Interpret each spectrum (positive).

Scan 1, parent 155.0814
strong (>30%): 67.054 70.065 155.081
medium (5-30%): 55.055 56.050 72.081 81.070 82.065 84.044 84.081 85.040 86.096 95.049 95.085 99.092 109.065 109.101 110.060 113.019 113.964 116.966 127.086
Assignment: Best ion formula, uncertain: C7H11N2O2+. Confidence 0.79. Retention 0.3 min.
Peaks: 55.055 = C4H7+ loss of C3H4N2O2 | 56.050 = C3H6N+ loss of C4H5NO2 | 67.054 = C5H7+ loss of C2H4N2O2 | 70.065 = C4H8N+ loss of C3H3NO2 | 72.081 = C4H10N+ loss of C3HNO2 | 81.070 = C6H9+ loss of CH2N2O2 | 82.065 = C5H8N+ loss of C2H3NO2 | 84.044 = C4H6NO+ loss of C3H5NO | 84.081 = C5H10N+ loss of C2HNO2 | 85.040 = C3H5N2O+ loss of C4H6O | 95.049 = C6H7O+ loss of CH4N2O | 99.092 = C5H11N2+ loss of C2O2 | 110.060 = C6H8NO+ loss of CH3NO | 127.086 = C6H11N2O+ loss of CO | 155.081 = C7H11N2O2+ precursor

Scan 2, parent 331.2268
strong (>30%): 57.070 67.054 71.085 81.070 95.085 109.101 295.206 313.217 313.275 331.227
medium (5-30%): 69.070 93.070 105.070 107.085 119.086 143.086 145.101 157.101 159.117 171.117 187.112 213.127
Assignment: Composition C21H31O3+; not identified further. Likely class: Steroids and steroid derivatives. Confidence 1.00. Retention 0.1 min.
Peaks: 57.070 = C4H9+ | 67.054 = C5H7+ | 69.070 = C5H9+ | 71.085 = C5H11+ | 81.070 = C6H9+ | 93.070 = C7H9+ | 95.085 = C7H11+ | 105.070 = C8H9+ | 107.085 = C8H11+ | 109.101 = C8H13+ | 119.086 = C9H11+ | 143.086 = C11H11+ loss of C10H20O3 | 145.101 = C11H13+ loss of C10H18O3 | 157.101 = C12H13+ loss of C9H18O3 | 159.117 = C12H15+ loss of C9H16O3 | 171.117 = C13H15+ loss of C8H16O3 | 187.112 = C13H15O+ loss of C8H16O2 | 213.127 = C15H17O+ loss of C6H14O2 | 295.206 = C21H27O+ loss of 2 H2O | 313.217 = C21H29O2+ loss of H2O | 331.227 = C21H31O3+ precursor
Structure candidates, most likely first: 15% CC(=O)C1(O)CCC2C3CCC4CC(O)CCC4(C)C3C(=O)CC21C as [M+H-H2O]+ | 5% CC(=O)C1CCC2(O)C3CC=C4CC(O)CCC4(C)C3CC(O)C12C as [M+H-H2O]+ | 4% CC12CCC(O)CC1CCC1C2C(O)CC2(C)C1CCC2(O)C(=O)CO as [M+H-2H2O]+ | 76% none of these

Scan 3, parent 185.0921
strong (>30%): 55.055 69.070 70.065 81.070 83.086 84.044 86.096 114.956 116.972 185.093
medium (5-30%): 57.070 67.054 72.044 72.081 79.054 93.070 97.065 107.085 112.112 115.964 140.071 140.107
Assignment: Composition C8H13N2O3+; not identified further. Confidence 0.99. Retention 0.2 min.
Peaks: 55.055 = C4H7+ loss of C4H6N2O3 | 57.070 = C4H9+ loss of C4H4N2O3 | 67.054 = C5H7+ loss of C3H6N2O3 | 69.070 = C5H9+ loss of C3H4N2O3 | 70.065 = C4H8N+ loss of C4H5NO3 | 72.044 = C3H6NO+ loss of C5H7NO2 | 72.081 = C4H10N+ loss of C4H3NO3 | 79.054 = C6H7+ loss of C2H6N2O3 | 81.070 = C6H9+ loss of C2H4N2O3 | 83.086 = C6H11+ loss of C2H2N2O3 | 84.044 = C4H6NO+ loss of C4H7NO2 | 86.096 = C5H12N+ loss of C3HNO3 | 93.070 = C7H9+ loss of CH4N2O3 | 97.065 = C6H9O+ loss of C2H4N2O2 | 140.071 = C7H10NO2+ loss of CH3NO | 185.093 = C8H13N2O3+ precursor

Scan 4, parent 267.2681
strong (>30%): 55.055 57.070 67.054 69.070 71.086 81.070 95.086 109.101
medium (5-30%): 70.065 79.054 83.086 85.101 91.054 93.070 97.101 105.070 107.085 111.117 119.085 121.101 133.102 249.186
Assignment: Composition C18H35O+; not identified further. Likely class: Fatty Acyls. Confidence 1.00. Retention 0.2 min.
Peaks: 55.055 = C4H7+ | 57.070 = C4H9+ | 67.054 = C5H7+ | 69.070 = C5H9+ loss of C13H26O | 71.086 = C5H11+ loss of C13H24O | 79.054 = C6H7+ loss of C12H28O | 81.070 = C6H9+ loss of C12H26O | 83.086 = C6H11+ loss of C12H24O | 85.101 = C6H13+ loss of C12H22O | 93.070 = C7H9+ loss of C11H26O | 95.086 = C7H11+ loss of C11H24O | 97.101 = C7H13+ loss of C11H22O | 107.085 = C8H11+ loss of C10H24O | 109.101 = C8H13+ loss of C10H22O | 111.117 = C8H15+ loss of C10H20O | 121.101 = C9H13+ loss of C9H22O

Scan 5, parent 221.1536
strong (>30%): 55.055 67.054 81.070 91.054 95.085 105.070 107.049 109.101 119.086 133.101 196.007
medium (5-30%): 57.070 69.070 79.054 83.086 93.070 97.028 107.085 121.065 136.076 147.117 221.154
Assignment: Composition C14H21O2+; not identified further. Confidence 1.00. Retention 0.1 min.
Peaks: 55.055 = C4H7+ loss of C10H14O2 | 57.070 = C4H9+ loss of C10H12O2 | 67.054 = C5H7+ loss of C9H14O2 | 69.070 = C5H9+ loss of C9H12O2 | 79.054 = C6H7+ loss of C8H14O2 | 81.070 = C6H9+ loss of C8H12O2 | 83.086 = C6H11+ loss of C8H10O2 | 91.054 = C7H7+ loss of C7H14O2 | 93.070 = C7H9+ loss of C7H12O2 | 95.085 = C7H11+ loss of C7H10O2 | 97.028 = C5H5O2+ loss of C9H16 | 105.070 = C8H9+ loss of C6H12O2 | 107.049 = C7H7O+ loss of C7H14O | 107.085 = C8H11+ loss of C6H10O2 | 109.101 = C8H13+ loss of C6H8O2 | 119.086 = C9H11+ loss of C5H10O2 | 121.065 = C8H9O+ loss of C6H12O | 133.101 = C10H13+ loss of C4H8O2 | 147.117 = C11H15+ loss of C3H6O2 | 221.154 = C14H21O2+ precursor

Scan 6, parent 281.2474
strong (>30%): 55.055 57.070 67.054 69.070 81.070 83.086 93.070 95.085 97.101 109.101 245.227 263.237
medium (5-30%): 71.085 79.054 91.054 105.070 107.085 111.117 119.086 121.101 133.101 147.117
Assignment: Composition C18H33O2+; not identified further. Likely class: Fatty Acyls. Confidence 1.00. Retention 0.2 min.
Peaks: 55.055 = C4H7+ | 57.070 = C4H9+ | 67.054 = C5H7+ | 69.070 = C5H9+ | 71.085 = C5H11+ | 79.054 = C6H7+ | 81.070 = C6H9+ | 83.086 = C6H11+ loss of C12H22O2 | 91.054 = C7H7+ loss of C11H26O2 | 93.070 = C7H9+ loss of C11H24O2 | 95.085 = C7H11+ loss of C11H22O2 | 97.101 = C7H13+ loss of C11H20O2 | 105.070 = C8H9+ loss of C10H24O2 | 107.085 = C8H11+ loss of C10H22O2 | 109.101 = C8H13+ loss of C10H20O2 | 111.117 = C8H15+ loss of C10H18O2 | 119.086 = C9H11+ loss of C9H22O2 | 121.101 = C9H13+ loss of C9H20O2 | 133.101 = C10H13+ loss of C8H20O2 | 147.117 = C11H15+ loss of C7H18O2 | 245.227 = C18H29+ loss of 2 H2O | 263.237 = C18H31O+ loss of H2O

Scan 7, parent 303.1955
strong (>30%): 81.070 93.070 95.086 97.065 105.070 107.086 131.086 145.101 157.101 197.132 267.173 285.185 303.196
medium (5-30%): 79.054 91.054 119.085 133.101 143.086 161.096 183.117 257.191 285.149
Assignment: Composition C19H27O3+; not identified further. Confidence 1.00. Retention 0.2 min.
Peaks: 79.054 = C6H7+ | 81.070 = C6H9+ | 91.054 = C7H7+ | 93.070 = C7H9+ | 95.086 = C7H11+ | 97.065 = C6H9O+ | 105.070 = C8H9+ loss of C11H18O3 | 107.086 = C8H11+ loss of C11H16O3 | 119.085 = C9H11+ loss of C10H16O3 | 131.086 = C10H11+ loss of C9H16O3 | 133.101 = C10H13+ loss of C9H14O3 | 143.086 = C11H11+ loss of C8H16O3 | 145.101 = C11H13+ loss of C8H14O3 | 157.101 = C12H13+ loss of C7H14O3 | 161.096 = C11H13O+ loss of C8H14O2 | 183.117 = C14H15+ loss of C5H12O3 | 197.132 = C15H17+ loss of C4H10O3 | 285.185 = C19H25O2+ loss of H2O | 303.196 = C19H27O3+ precursor
Structure candidates for C19H26O3 [M+H]+, most likely first: 5% CC12CCC3C(CC(=O)C4CC(=O)CCC43C)C1CCC2=O | 5% CC12CCC3C(CC(=O)C45OC4CCCC35C)C1CCC2=O | 3% CC12CCC3C(CCC4CC(=O)C(=O)CC43C)C1CCC2=O | 87% none of these

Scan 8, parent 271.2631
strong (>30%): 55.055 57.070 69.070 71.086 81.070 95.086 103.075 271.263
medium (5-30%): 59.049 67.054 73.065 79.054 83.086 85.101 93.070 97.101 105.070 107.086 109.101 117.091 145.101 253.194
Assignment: Likely formula C17H34O2 ([M+H]+, ion C17H35O2+). Likely class: Fatty Acyls. Confidence 0.99. Retention 0.2 min.
Peaks: 55.055 = C4H7+ | 57.070 = C4H9+ | 59.049 = C3H7O+ | 67.054 = C5H7+ | 69.070 = C5H9+ | 71.086 = C5H11+ | 73.065 = C4H9O+ loss of C13H26O | 79.054 = C6H7+ loss of C11H28O2 | 81.070 = C6H9+ loss of C11H26O2 | 83.086 = C6H11+ loss of C11H24O2 | 85.101 = C6H13+ loss of C11H22O2 | 93.070 = C7H9+ loss of C10H26O2 | 95.086 = C7H11+ loss of C10H24O2 | 97.101 = C7H13+ loss of C10H22O2 | 103.075 = C5H11O2+ loss of C12H24 | 107.086 = C8H11+ loss of C9H24O2 | 109.101 = C8H13+ loss of C9H22O2 | 117.091 = C6H13O2+ loss of C11H22 | 271.263 = C17H35O2+ precursor

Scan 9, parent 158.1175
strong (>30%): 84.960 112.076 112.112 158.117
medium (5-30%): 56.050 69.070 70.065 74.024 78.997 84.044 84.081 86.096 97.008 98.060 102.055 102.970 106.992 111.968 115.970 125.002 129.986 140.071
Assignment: Composition C8H16NO2+; not identified further. Confidence 0.98. Retention 0.3 min.
Peaks: 56.050 = C3H6N+ loss of C5H10O2 | 69.070 = C5H9+ loss of C3H7NO2 | 70.065 = C4H8N+ loss of C4H8O2 | 74.024 = C2H4NO2+ loss of C6H12 | 84.044 = C4H6NO+ loss of C4H10O | 84.081 = C5H10N+ loss of C3H6O2 | 86.096 = C5H12N+ loss of C3H4O2 | 98.060 = C5H8NO+ loss of C3H8O | 102.055 = C4H8NO2+ loss of C4H8 | 112.076 = C6H10NO+ loss of C2H6O | 112.112 = C7H14N+ loss of CH2O2 | 158.117 = C8H16NO2+ precursor

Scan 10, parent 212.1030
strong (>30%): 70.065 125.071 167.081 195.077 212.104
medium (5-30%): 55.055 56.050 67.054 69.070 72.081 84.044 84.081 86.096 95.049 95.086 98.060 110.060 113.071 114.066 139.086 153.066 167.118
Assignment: Composition C9H14N3O3+; not identified further. Confidence 0.97. Retention 0.2 min.
Peaks: 55.055 = C4H7+ loss of C5H7N3O3 | 56.050 = C3H6N+ loss of C6H8N2O3 | 67.054 = C5H7+ loss of C4H7N3O3 | 69.070 = C5H9+ loss of C4H5N3O3 | 70.065 = C4H8N+ loss of C5H6N2O3 | 72.081 = C4H10N+ loss of C5H4N2O3 | 84.044 = C4H6NO+ loss of C5H8N2O2 | 84.081 = C5H10N+ loss of C4H4N2O3 | 86.096 = C5H12N+ loss of C4H2N2O3 | 95.049 = C6H7O+ loss of C3H7N3O2 | 95.086 = C7H11+ loss of C2H3N3O3 | 98.060 = C5H8NO+ loss of C4H6N2O2 | 110.060 = C6H8NO+ loss of C3H6N2O2 | 113.071 = C5H9N2O+ loss of C4H5NO2 | 114.066 = C4H8N3O+ loss of C5H6O2 | 125.071 = C6H9N2O+ loss of C3H5NO2 | 139.086 = C7H11N2O+ loss of C2H3NO2 | 153.066 = C7H9N2O2+ loss of C2H5NO | 167.081 = C8H11N2O2+ loss of CH3NO | 195.077 = C9H11N2O3+ loss of NH3 | 212.104 = C9H14N3O3+ precursor

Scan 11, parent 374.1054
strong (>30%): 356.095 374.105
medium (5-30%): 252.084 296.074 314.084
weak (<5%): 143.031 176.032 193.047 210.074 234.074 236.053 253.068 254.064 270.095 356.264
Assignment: Level 3: related to the [M+Na]+ ion of N-acetylneuraminate, CC(=O)NC1C(O)CC(O)(C(=O)O)OC1C(O)C(O)CO, with +C2H2O (+42.0106 Da). (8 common, 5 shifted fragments) Ion C13H21NNaO10+, neutral C13H21NO10. Most simply an acetyl group added, position undetermined. The link is tentative. Retention 0.3 min.
Peaks: 143.031 = C4H8NaO4+ | 176.032 = C7H7NNaO3+ loss of C6H14O7 | 210.074 = C8H13NNaO4+ loss of C5H8O6 | 234.074 = C10H13NNaO4+ loss of C3H8O6 | 236.053 = C9H11NNaO5+ loss of C4H10O5 | 252.084 = C10H15NNaO5+ loss of C3H6O5 | 253.068 = C10H14NaO6+ loss of C3H7NO4 | 254.064 = C9H13NNaO6+ loss of C4H8O4 | 270.095 = C10H17NNaO6+ loss of C3H4O4 | 296.074 = C11H15NNaO7+ loss of C2H6O3 | 314.084 = C11H17NNaO8+ loss of C2H4O2 | 356.095 = C13H19NNaO9+ loss of H2O | 374.105 = C13H21NNaO10+ precursor

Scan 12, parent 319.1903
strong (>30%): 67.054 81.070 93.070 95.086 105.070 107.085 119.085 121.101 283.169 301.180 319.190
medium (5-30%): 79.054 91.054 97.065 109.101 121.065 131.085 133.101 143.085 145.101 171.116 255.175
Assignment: Level 3: related to the [M+H-H2O]+ ion of Gitoxigenin, CC12CCC(O)CC1CCC1C2CCC2(C)C(C3=CC(=O)OC3)C(O)CC12O, with -C4H6 (-54.0470 Da). (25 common, 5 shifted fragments) That gives C19H27O4+. The scaffold is a hypothesis. Retention 0.1 min.
Peaks: 67.054 = C5H7+ | 79.054 = C6H7+ | 81.070 = C6H9+ | 91.054 = C7H7+ | 93.070 = C7H9+ | 95.086 = C7H11+ | 105.070 = C8H9+ | 107.085 = C8H11+ | 109.101 = C8H13+ | 119.085 = C9H11+ | 121.065 = C8H9O+ loss of C11H18O3 | 121.101 = C9H13+ loss of C10H14O4 | 131.085 = C10H11+ loss of C9H16O4 | 133.101 = C10H13+ loss of C9H14O4 | 143.085 = C11H11+ loss of C8H16O4 | 145.101 = C11H13+ loss of C8H14O4 | 171.116 = C13H15+ loss of C6H12O4 | 255.175 = C18H23O+ loss of CH2O2 + H2O | 283.169 = C19H23O2+ loss of 2 H2O | 301.180 = C19H25O3+ loss of H2O | 319.190 = C19H27O4+ precursor

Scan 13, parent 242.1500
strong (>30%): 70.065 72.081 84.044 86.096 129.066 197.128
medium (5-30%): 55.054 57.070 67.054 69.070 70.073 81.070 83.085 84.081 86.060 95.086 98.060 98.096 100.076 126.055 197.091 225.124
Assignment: Likely formula C11H19N3O3 ([M+H]+, ion C11H20N3O3+). Likely class: Carboxylic acids and derivatives. Confidence 0.71. Retention 0.2 min.
Peaks: 55.054 = C4H7+ loss of C7H13N3O3 | 57.070 = C4H9+ loss of C7H11N3O3 | 67.054 = C5H7+ loss of C6H13N3O3 | 69.070 = C5H9+ loss of C6H11N3O3 | 70.065 = C4H8N+ loss of C7H12N2O3 | 72.081 = C4H10N+ loss of C7H10N2O3 | 81.070 = C6H9+ loss of C5H11N3O3 | 83.085 = C6H11+ loss of C5H9N3O3 | 84.044 = C4H6NO+ loss of C7H14N2O2 | 84.081 = C5H10N+ loss of C6H10N2O3 | 86.060 = C4H8NO+ loss of C7H12N2O2 | 86.096 = C5H12N+ loss of C6H8N2O3 | 95.086 = C7H11+ loss of C4H9N3O3 | 98.060 = C5H8NO+ loss of C6H12N2O2 | 98.096 = C6H12N+ loss of C5H8N2O3 | 100.076 = C5H10NO+ loss of C6H10N2O2 | 126.055 = C6H8NO2+ loss of C5H12N2O | 129.066 = C5H9N2O2+ loss of C6H11NO | 197.091 = C9H13N2O3+ loss of C2H7N | 197.128 = C10H17N2O2+ loss of CH3NO
Structure candidates for C11H19N3O3 [M+H]+, most likely first: 45% CC(C)CC1NC(=O)C(CCC(N)=O)NC1=O | 7% 3-(5-butan-2-yl-3,6-dioxopiperazin-2-yl)propanamide, CCC(C)C1NC(=O)C(CCC(N)=O)NC1=O (in silico) | 48% none of these

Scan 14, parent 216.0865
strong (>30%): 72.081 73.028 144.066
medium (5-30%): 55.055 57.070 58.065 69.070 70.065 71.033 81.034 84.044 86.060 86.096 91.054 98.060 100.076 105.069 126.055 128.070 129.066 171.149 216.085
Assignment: Composition C9H14NO5+; not identified further. Confidence 0.99. Retention 0.2 min.
Peaks: 55.055 = C4H7+ loss of C5H7NO5 | 57.070 = C4H9+ loss of C5H5NO5 | 58.065 = C3H8N+ loss of C6H6O5 | 69.070 = C5H9+ loss of C4H5NO5 | 70.065 = C4H8N+ loss of C5H6O5 | 72.081 = C4H10N+ loss of C5H4O5 | 73.028 = C3H5O2+ loss of C6H9NO3 | 81.034 = C5H5O+ loss of C4H9NO4 | 84.044 = C4H6NO+ loss of C5H8O4 | 86.060 = C4H8NO+ loss of C5H6O4 | 86.096 = C5H12N+ loss of C4H2O5 | 91.054 = C7H7+ loss of C2H7NO5 | 98.060 = C5H8NO+ loss of C4H6O4 | 100.076 = C5H10NO+ loss of C4H4O4 | 105.069 = C8H9+ loss of CH5NO5 | 126.055 = C6H8NO2+ loss of C3H6O3 | 128.070 = C6H10NO2+ loss of C3H4O3 | 144.066 = C6H10NO3+ loss of C3H4O2 | 216.085 = C9H14NO5+ precursor

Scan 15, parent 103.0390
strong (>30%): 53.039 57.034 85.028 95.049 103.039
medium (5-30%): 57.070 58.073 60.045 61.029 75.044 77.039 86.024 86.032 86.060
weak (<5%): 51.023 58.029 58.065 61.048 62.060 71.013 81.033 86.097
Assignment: Likely formula C4H6O3 ([M+H]+, ion C4H7O3+). Confidence 0.98. Retention 0.1 min.
Peaks: 57.034 = C3H5O+ loss of CH2O2 | 61.029 = C2H5O2+ loss of C2H2O | 75.044 = C3H7O2+ loss of CO | 85.028 = C4H5O2+ loss of H2O | 103.039 = C4H7O3+ precursor
Structure candidates for C4H6O3 [M+H]+, most likely first: 12% 2-Oxobutyric acid, CCC(=O)C(=O)O | 10% 3-hydroxy-2-methoxyprop-2-enal, COC(C=O)=CO | 5% Methyl pyruvate, COC(=O)C(C)=O | 4% Acetoacetic acid, CC(=O)CC(=O)O | 69% none of these

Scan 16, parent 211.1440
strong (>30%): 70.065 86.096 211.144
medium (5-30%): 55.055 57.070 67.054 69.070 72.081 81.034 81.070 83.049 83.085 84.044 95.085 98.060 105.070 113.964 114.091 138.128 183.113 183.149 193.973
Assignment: Likely formula C11H18N2O2 ([M+H]+, ion C11H19N2O2+). Confidence 0.97. Retention 0.1 min.
Peaks: 55.055 = C4H7+ loss of C7H12N2O2 | 57.070 = C4H9+ loss of C7H10N2O2 | 67.054 = C5H7+ loss of C6H12N2O2 | 69.070 = C5H9+ loss of C6H10N2O2 | 70.065 = C4H8N+ loss of C7H11NO2 | 72.081 = C4H10N+ loss of C7H9NO2 | 81.034 = C5H5O+ loss of C6H14N2O | 81.070 = C6H9+ loss of C5H10N2O2 | 83.049 = C5H7O+ loss of C6H12N2O | 83.085 = C6H11+ loss of C5H8N2O2 | 84.044 = C4H6NO+ loss of C7H13NO | 86.096 = C5H12N+ loss of C6H7NO2 | 95.085 = C7H11+ loss of C4H8N2O2 | 98.060 = C5H8NO+ loss of C6H11NO | 105.070 = C8H9+ loss of C3H10N2O2 | 114.091 = C6H12NO+ loss of C5H7NO | 138.128 = C9H16N+ loss of C2H3NO2 | 183.113 = C9H15N2O2+ loss of C2H4 | 183.149 = C10H19N2O+ loss of CO | 211.144 = C11H19N2O2+ precursor
Structure candidates for C11H18N2O2 [M+H]+, most likely first: 32% Cyclo(proline-leucine), CC(C)CC1NC(=O)C2CCCN2C1=O | 68% none of these

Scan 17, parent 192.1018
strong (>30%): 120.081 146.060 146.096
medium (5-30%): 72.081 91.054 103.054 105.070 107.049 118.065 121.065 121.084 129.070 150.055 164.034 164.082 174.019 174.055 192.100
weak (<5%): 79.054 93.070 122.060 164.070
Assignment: Composition C11H14NO2+; not identified further. Confidence 0.99. Retention 0.1 min.
Peaks: 72.081 = C4H10N+ loss of C7H4O2 | 79.054 = C6H7+ loss of C5H7NO2 | 91.054 = C7H7+ loss of C4H7NO2 | 93.070 = C7H9+ loss of C4H5NO2 | 103.054 = C8H7+ loss of C3H7NO2 | 105.070 = C8H9+ loss of C3H5NO2 | 107.049 = C7H7O+ loss of C4H7NO | 118.065 = C8H8N+ loss of C3H6O2 | 120.081 = C8H10N+ loss of C3H4O2 | 121.065 = C8H9O+ loss of C3H5NO | 122.060 = C7H8NO+ loss of C4H6O | 129.070 = C10H9+ loss of CH5NO2 | 146.060 = C9H8NO+ loss of C2H6O | 146.096 = C10H12N+ loss of CH2O2 | 150.055 = C8H8NO2+ loss of C3H6 | 164.070 = C9H10NO2+ loss of C2H4 | 192.100 = C11H14NO2+ precursor

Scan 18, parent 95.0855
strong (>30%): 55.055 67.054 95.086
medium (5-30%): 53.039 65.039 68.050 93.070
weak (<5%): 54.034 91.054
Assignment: Composition C7H11+; not identified further. May be an in-source fragment. Confidence 1.00. Retention 0.2 min.
Peaks: 53.039 = C4H5+ loss of C3H6 | 55.055 = C4H7+ loss of C3H4 | 65.039 = C5H5+ loss of C2H6 | 67.054 = C5H7+ loss of C2H4 | 95.086 = C7H11+ precursor

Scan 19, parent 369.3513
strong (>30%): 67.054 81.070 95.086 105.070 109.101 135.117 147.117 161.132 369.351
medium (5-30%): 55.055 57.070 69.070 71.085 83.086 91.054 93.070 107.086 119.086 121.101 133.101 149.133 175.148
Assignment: Composition C27H45+; not identified further. Likely class: Steroids and steroid derivatives. Confidence 1.00. Retention 0.1 min.
Peaks: 55.055 = C4H7+ | 57.070 = C4H9+ | 67.054 = C5H7+ | 69.070 = C5H9+ | 71.085 = C5H11+ | 81.070 = C6H9+ | 83.086 = C6H11+ | 91.054 = C7H7+ | 93.070 = C7H9+ | 95.086 = C7H11+ | 105.070 = C8H9+ | 107.086 = C8H11+ | 109.101 = C8H13+ | 119.086 = C9H11+ | 121.101 = C9H13+ | 133.101 = C10H13+ | 135.117 = C10H15+ | 147.117 = C11H15+ | 149.133 = C11H17+ | 161.132 = C12H17+ | 175.148 = C13H19+ loss of C14H26 | 369.351 = C27H45+ precursor

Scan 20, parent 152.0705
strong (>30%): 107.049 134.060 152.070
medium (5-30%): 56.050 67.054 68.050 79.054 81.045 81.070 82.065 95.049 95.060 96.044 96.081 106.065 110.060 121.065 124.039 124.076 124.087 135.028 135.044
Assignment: Composition C8H10NO2+; not identified further. Confidence 1.00. Retention 0.1 min.
Peaks: 56.050 = C3H6N+ loss of C5H4O2 | 67.054 = C5H7+ loss of C3H3NO2 | 68.050 = C4H6N+ loss of C4H4O2 | 79.054 = C6H7+ loss of C2H3NO2 | 81.070 = C6H9+ loss of C2HNO2 | 82.065 = C5H8N+ loss of C3H2O2 | 95.049 = C6H7O+ loss of C2H3NO | 96.044 = C5H6NO+ loss of C3H4O | 96.081 = C6H10N+ loss of C2O2 | 106.065 = C7H8N+ loss of CH2O2 | 107.049 = C7H7O+ loss of CH3NO | 110.060 = C6H8NO+ loss of C2H2O | 124.039 = C6H6NO2+ loss of C2H4 | 124.076 = C7H10NO+ loss of CO | 134.060 = C8H8NO+ loss of H2O | 135.044 = C8H7O2+ loss of NH3 | 152.070 = C8H10NO2+ precursor

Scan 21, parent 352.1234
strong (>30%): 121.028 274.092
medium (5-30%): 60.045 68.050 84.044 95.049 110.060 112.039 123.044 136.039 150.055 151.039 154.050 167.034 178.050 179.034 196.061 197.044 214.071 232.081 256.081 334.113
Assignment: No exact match. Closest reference: Aceneuramic acid, CC(=O)NC(C(O)CC(=O)C(=O)O)C(O)C(O)C(O)CO ([M+H]+ 310.1133), shifted by +42.0106 (+C2H2O). (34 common, 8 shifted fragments) Likely C13H21NO10, observed as [M+H]+. Most simply an acetyl group added, position undetermined. Retention 0.3 min.
Peaks: 60.045 = C2H6NO+ | 68.050 = C4H6N+ | 84.044 = C4H6NO+ | 95.049 = C6H7O+ | 110.060 = C6H8NO+ | 112.039 = C5H6NO2+ | 121.028 = C7H5O2+ | 123.044 = C7H7O2+ | 136.039 = C7H6NO2+ | 150.055 = C8H8NO2+ | 151.039 = C8H7O3+ | 154.050 = C7H8NO3+ loss of C6H14O7 | 167.034 = C8H7O4+ loss of C5H15NO6 | 178.050 = C9H8NO3+ loss of C4H14O7 | 179.034 = C9H7O4+ loss of C4H15NO6 | 214.071 = C9H12NO5+ loss of C4H10O5 | 232.081 = C9H14NO6+ loss of C4H8O4 | 256.081 = C11H14NO6+ loss of C2H8O4 | 274.092 = C11H16NO7+ loss of C2H6O3 | 334.113 = C13H20NO9+ loss of H2O

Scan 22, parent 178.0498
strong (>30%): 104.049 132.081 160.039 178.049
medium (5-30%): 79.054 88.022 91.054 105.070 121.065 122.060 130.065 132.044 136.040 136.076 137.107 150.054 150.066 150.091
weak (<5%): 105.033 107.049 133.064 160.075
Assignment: Composition C9H8NO3+; not identified further. Confidence 0.99. Retention 0.1 min.
Peaks: 79.054 = C6H7+ loss of C3HNO3 | 91.054 = C7H7+ loss of C2HNO3 | 104.049 = C7H6N+ loss of C2H2O3 | 105.033 = C7H5O+ loss of C2H3NO2 | 107.049 = C7H7O+ loss of C2HNO2 | 122.060 = C7H8NO+ loss of C2O2 | 132.044 = C8H6NO+ loss of CH2O2 | 136.040 = C7H6NO2+ loss of C2H2O | 150.054 = C8H8NO2+ loss of CO | 160.039 = C9H6NO2+ loss of H2O | 178.049 = C9H8NO3+ precursor

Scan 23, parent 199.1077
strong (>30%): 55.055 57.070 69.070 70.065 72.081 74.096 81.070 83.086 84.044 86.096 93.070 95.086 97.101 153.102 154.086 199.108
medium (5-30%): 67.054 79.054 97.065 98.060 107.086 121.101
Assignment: Composition C9H15N2O3+; not identified further. Confidence 0.99. Retention 0.1 min.
Peaks: 55.055 = C4H7+ loss of C5H8N2O3 | 57.070 = C4H9+ loss of C5H6N2O3 | 67.054 = C5H7+ loss of C4H8N2O3 | 69.070 = C5H9+ loss of C4H6N2O3 | 70.065 = C4H8N+ loss of C5H7NO3 | 72.081 = C4H10N+ loss of C5H5NO3 | 74.096 = C4H12N+ loss of C5H3NO3 | 79.054 = C6H7+ loss of C3H8N2O3 | 81.070 = C6H9+ loss of C3H6N2O3 | 83.086 = C6H11+ loss of C3H4N2O3 | 84.044 = C4H6NO+ loss of C5H9NO2 | 86.096 = C5H12N+ loss of C4H3NO3 | 93.070 = C7H9+ loss of C2H6N2O3 | 95.086 = C7H11+ loss of C2H4N2O3 | 97.065 = C6H9O+ loss of C3H6N2O2 | 97.101 = C7H13+ loss of C2H2N2O3 | 98.060 = C5H8NO+ loss of C4H7NO2 | 107.086 = C8H11+ loss of CH4N2O3 | 153.102 = C8H13N2O+ loss of CH2O2 | 154.086 = C8H12NO2+ loss of CH3NO | 199.108 = C9H15N2O3+ precursor

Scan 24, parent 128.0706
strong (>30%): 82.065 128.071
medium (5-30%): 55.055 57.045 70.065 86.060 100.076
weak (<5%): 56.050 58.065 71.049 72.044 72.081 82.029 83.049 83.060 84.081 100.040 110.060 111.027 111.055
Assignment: Composition C6H10NO2+; not identified further. Likely class: Carboxylic acids and derivatives. Confidence 1.00. Retention 0.2 min.
Peaks: 55.055 = C4H7+ loss of C2H3NO2 | 58.065 = C3H8N+ loss of C3H2O2 | 70.065 = C4H8N+ loss of C2H2O2 | 82.065 = C5H8N+ loss of CH2O2 | 86.060 = C4H8NO+ loss of C2H2O | 100.076 = C5H10NO+ loss of CO | 128.071 = C6H10NO2+ precursor

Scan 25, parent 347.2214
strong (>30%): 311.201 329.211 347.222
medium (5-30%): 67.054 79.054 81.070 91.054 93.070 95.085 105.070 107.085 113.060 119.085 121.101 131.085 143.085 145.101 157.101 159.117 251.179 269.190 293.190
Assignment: Composition C21H31O4+; not identified further. Likely class: Steroids and steroid derivatives. Confidence 1.00. Retention 0.1 min.
Peaks: 67.054 = C5H7+ | 79.054 = C6H7+ | 81.070 = C6H9+ | 91.054 = C7H7+ | 93.070 = C7H9+ | 95.085 = C7H11+ | 105.070 = C8H9+ | 107.085 = C8H11+ | 113.060 = C6H9O2+ | 119.085 = C9H11+ | 121.101 = C9H13+ | 131.085 = C10H11+ | 143.085 = C11H11+ | 145.101 = C11H13+ | 157.101 = C12H13+ loss of C9H18O4 | 159.117 = C12H15+ loss of C9H16O4 | 251.179 = C19H23+ loss of C2H8O4 | 269.190 = C19H25O+ loss of C2H6O3 | 293.190 = C21H25O+ loss of 3 H2O | 311.201 = C21H27O2+ loss of 2 H2O | 329.211 = C21H29O3+ loss of H2O | 347.222 = C21H31O4+ precursor
Structure candidates for C21H30O4 [M+H]+, most likely first: 8% CC(=O)C1CCC2C3=CC(=O)C4CC(O)CCC4(C)C3C(O)CC12C | 7% CC(=O)C1CCC2C3C(=O)C=C4CC(O)CCC4(C)C3C(O)CC12C | 4% CC(=O)C1CCC2C3=CC(=O)C4CC(O)C(O)CC4(C)C3CCC12C | 4% CC(=O)C1(O)CCC2C3C(=O)C=C4CC(O)CCC4(C)C3CCC21C | 77% none of these

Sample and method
MS platform: Q Exactive
Study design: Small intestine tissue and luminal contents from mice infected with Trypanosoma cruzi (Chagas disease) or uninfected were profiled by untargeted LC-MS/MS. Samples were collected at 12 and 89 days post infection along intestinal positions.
This injection: run type: blank; method: C8 reverse phase, positive mode, Q Exactive ddMS2
Study: Mice GIMap Small-Intestine Positive
